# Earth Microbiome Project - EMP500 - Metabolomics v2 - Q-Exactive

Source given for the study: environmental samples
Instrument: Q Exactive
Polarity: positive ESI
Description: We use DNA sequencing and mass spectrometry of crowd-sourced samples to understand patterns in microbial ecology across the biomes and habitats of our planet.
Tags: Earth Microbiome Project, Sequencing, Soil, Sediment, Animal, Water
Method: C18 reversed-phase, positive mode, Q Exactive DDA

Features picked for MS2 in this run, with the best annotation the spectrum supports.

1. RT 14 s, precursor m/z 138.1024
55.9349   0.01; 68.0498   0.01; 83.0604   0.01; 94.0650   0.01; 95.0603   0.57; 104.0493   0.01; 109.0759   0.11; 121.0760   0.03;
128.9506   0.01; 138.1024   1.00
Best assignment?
Ion formula C7H12N3+; adduct and structure open. Estimated probability 1.00.
Fragment ions: m/z 138.1024 C7H12N3+ (precursor); m/z 121.0760 C7H9N2+ (NH3 lost); m/z 109.0759 C6H9N2+ (CH3N lost); m/z 95.0603 C5H7N2+ (C2H5N lost)

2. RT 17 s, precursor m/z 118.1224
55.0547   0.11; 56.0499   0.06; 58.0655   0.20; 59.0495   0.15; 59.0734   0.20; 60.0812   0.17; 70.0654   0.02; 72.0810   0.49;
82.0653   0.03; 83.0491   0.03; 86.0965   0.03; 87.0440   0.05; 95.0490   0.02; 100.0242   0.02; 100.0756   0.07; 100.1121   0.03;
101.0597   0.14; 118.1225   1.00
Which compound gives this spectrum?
Ion formula C6H16NO+; adduct and structure open. Class: Organonitrogen compounds. Estimated probability 1.00.
Candidates for C6H16NO [M]+, with the chance of each: 2-methylcholine, CC(O)C[N+](C)(C)C (30%); other (70%)
Fragment ions: m/z 118.1225 C6H16NO+ (precursor); m/z 100.1121 C6H14N+ (H2O lost); m/z 86.0965 C5H12N+ (CH4O lost); m/z 72.0810 C4H10N+ (C2H6O lost); m/z 60.0812 C3H10N+ (C3H6O lost); m/z 59.0495 C3H7O+ (C3H9N lost); m/z 58.0655 C3H8N+ (C3H8O lost); m/z 56.0499 C3H6N+ (C3H10O lost); m/z 55.0547 C4H7+ (C2H9NO lost)

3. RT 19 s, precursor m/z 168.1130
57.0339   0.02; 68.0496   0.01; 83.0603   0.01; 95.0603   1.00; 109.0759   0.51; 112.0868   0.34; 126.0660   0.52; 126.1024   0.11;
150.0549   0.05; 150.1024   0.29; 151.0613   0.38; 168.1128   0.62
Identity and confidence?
C8H14N3O+; most likely C8H13N3O as [M+H]+. No structure assigned. Estimated probability 0.93.
Candidates for C8H13N3O [M+H]+, with the chance of each: N-[2-(1H-imidazol-5-yl)ethyl]propanamide, CCC(=O)NCCc1cnc[nH]1 (in silico) (13%); other (87%)
Fragment ions: m/z 168.1128 C8H14N3O+ (precursor); m/z 150.1024 C8H12N3+ (H2O lost); m/z 126.1024 C6H12N3+ (C2H2O lost); m/z 126.0660 C5H8N3O+ (C3H6 lost); m/z 112.0868 C5H10N3+ (C3H4O lost); m/z 109.0759 C6H9N2+ (C2H5NO lost); m/z 95.0603 C5H7N2+ (C3H7NO lost)

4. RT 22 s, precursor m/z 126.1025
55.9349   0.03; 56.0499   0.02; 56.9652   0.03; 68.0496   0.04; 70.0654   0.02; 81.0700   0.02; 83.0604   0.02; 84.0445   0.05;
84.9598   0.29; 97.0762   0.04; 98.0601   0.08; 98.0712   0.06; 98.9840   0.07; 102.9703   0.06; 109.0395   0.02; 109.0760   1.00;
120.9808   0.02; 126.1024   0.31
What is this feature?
C6H12N3+; most likely C6H11N3 as [M+H]+. No structure assigned. Class: Organonitrogen compounds. Estimated probability 0.91.
Fragment ions: m/z 126.1024 C6H12N3+ (precursor); m/z 109.0760 C6H9N2+ (NH3 lost); m/z 98.0712 C4H8N3+ (C2H4 lost); m/z 97.0762 C5H9N2+ (CH3N lost)

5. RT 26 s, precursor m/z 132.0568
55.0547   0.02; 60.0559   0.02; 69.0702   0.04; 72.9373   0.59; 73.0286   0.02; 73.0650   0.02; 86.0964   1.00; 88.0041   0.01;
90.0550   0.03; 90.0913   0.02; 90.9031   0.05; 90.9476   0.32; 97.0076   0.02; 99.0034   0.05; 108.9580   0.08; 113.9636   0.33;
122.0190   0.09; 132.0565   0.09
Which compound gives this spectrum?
No confident match or formula.
